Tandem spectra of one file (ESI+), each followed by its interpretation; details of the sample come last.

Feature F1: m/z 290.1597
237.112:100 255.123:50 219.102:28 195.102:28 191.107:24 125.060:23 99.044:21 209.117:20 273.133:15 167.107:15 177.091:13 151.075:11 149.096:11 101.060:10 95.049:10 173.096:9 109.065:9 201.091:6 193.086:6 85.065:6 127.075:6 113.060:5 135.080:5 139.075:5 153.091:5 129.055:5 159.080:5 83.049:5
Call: Ion C13H24NO6+, likely [M+NH4]+ of C13H20O6; structure open. Confidence 0.98. tR 2.8 min.
Peaks:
83.049 C5H7O+
85.065 C5H9O+
95.049 C6H7O+
99.044 C5H7O2+
101.060 C5H9O2+
109.065 C7H9O+
113.060 C6H9O2+
125.060 C7H9O2+
127.075 C7H11O2+
129.055 C6H9O3+
135.080 C9H11O+
139.075 C8H11O2+
149.096 C10H13O+
151.075 C9H11O2+
153.091 C9H13O2+
159.080 C11H11O+
167.107 C10H15O2+
173.096 C12H13O+
177.091 C11H13O2+
191.107 C12H15O2+ (CH9NO4 lost)
193.086 C11H13O3+ (C2H11NO3 lost)
195.102 C11H15O3+ (C2H9NO3 lost)
201.091 C13H13O2+ (H11NO4 lost)
209.117 C12H17O3+ (CH7NO3 lost)
219.102 C13H15O3+ (H9NO3 lost)
237.112 C13H17O4+ (2 H2O + NH3 lost)
255.123 C13H19O5+ (H2O + NH3 lost)
273.133 C13H21O6+ (NH3 lost)

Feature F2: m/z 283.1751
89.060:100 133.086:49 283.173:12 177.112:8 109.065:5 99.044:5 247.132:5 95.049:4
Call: C12H26O7, [M+H]+: Hexaethylene glycol or an isomer (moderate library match). OCCOCCOCCOCCOCCOCCO. tR 2.8 min.
Peaks:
89.060 C4H9O2+
177.112 C8H17O4+
283.173 C12H27O7+ precursor

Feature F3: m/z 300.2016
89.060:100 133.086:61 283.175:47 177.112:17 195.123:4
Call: Hexaethylene glycol, OCCOCCOCCOCCOCCOCCO; C12H26O7, [M+NH4]+. No standard was run. Class: Organooxygen compounds. Confidence 0.95. tR 2.8 min.
Ranked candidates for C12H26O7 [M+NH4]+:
Hexaethylene glycol, OCCOCCOCCOCCOCCOCCO 95%
not listed 5%
Peaks:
89.060 C4H9O2+ (piece *CCOCCO)
195.123 C8H19O5+ (piece *OCCOCCOCCOCCO)
283.175 C12H27O7+ (NH3 lost)

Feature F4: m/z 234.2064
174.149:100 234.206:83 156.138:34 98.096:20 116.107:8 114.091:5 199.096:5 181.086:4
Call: Ion formula C12H28NO3+; adduct and structure open. Confidence 1.00. tR 2.8 min.
Peaks:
98.096 C6H12N+
114.091 C6H12NO+
116.107 C6H14NO+
156.138 C9H18NO+ (C3H10O2 lost)
174.149 C9H20NO2+ (C3H8O lost)
234.206 C12H28NO3+ precursor

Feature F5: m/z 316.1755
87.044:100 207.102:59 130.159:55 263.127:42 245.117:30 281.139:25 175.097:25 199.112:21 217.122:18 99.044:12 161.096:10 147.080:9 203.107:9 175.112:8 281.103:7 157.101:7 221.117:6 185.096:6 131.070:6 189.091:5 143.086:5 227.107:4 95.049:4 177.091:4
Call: Best ion formula, uncertain: C15H26NO6+. Confidence 0.81. tR 2.9 min.
Peaks:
87.044 C4H7O2+
95.049 C6H7O+
99.044 C5H7O2+
131.070 C6H11O3+
143.086 C11H11+
147.080 C10H11O+
157.101 C12H13+
161.096 C11H13O+
175.097 C8H15O4+
175.112 C12H15O+
185.096 C13H13O+
189.091 C12H13O2+
199.112 C14H15O+
203.107 C13H15O2+
207.102 C12H15O3+
217.122 C14H17O2+ (CH9NO4 lost)
221.117 C13H17O3+ (C2H9NO3 lost)
227.107 C15H15O2+ (H11NO4 lost)
245.117 C15H17O3+ (H9NO3 lost)
263.127 C15H19O4+ (2 H2O + NH3 lost)
281.139 C15H21O5+ (H2O + NH3 lost)

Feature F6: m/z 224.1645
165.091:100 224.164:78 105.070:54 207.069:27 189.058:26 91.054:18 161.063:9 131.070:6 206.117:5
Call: Ion formula C13H22NO2+; adduct and structure open. Confidence 1.00. tR 2.9 min.
Peaks:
91.054 C7H7+
105.070 C8H9+
165.091 C10H13O2+ (C3H9N lost)
224.164 C13H22NO2+ precursor

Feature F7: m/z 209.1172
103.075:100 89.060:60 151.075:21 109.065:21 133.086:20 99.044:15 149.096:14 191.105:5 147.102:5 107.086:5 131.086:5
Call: Ion formula C12H17O3+; adduct and structure open. Confidence 1.00. tR 2.9 min.
Peaks:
99.044 C5H7O2+
103.075 C5H11O2+
107.086 C8H11+
109.065 C7H9O+
131.086 C10H11+ (C2H6O3 lost)
149.096 C10H13O+ (C2H4O2 lost)
151.075 C9H11O2+ (C3H6O lost)

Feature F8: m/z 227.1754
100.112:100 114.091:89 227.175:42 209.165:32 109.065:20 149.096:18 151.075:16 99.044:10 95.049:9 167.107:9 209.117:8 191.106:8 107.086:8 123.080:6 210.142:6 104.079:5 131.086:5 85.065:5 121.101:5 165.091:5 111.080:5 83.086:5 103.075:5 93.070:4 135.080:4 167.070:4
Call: Ion formula C12H23N2O2+; adduct and structure open. Confidence 0.99. tR 2.8 min.
Peaks:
83.086 C6H11+
85.065 C5H9O+
93.070 C7H9+
95.049 C6H7O+
99.044 C5H7O2+
100.112 C6H14N+
103.075 C5H11O2+
107.086 C8H11+
109.065 C7H9O+
111.080 C7H11O+
114.091 C6H12NO+
131.086 C10H11+ (C2H12N2O2 lost)
135.080 C9H11O+ (C3H12N2O lost)
149.096 C10H13O+ (C2H10N2O lost)
167.107 C10H15O2+ (C2H8N2 lost)
209.165 C12H21N2O+ (H2O lost)
227.175 C12H23N2O2+ precursor

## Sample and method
Source given for the study: environmental samples
Instrument: Q Exactive
Study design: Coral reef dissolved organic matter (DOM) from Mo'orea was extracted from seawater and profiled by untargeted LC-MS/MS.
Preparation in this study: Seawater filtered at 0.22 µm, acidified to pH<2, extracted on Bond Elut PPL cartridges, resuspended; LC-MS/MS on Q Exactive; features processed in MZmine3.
Material: seawater DOM (PPL extract)
Setting: coral reef, Mo'orea
Method: Q Exactive LC-MS/MS, PPL extract
Dataset: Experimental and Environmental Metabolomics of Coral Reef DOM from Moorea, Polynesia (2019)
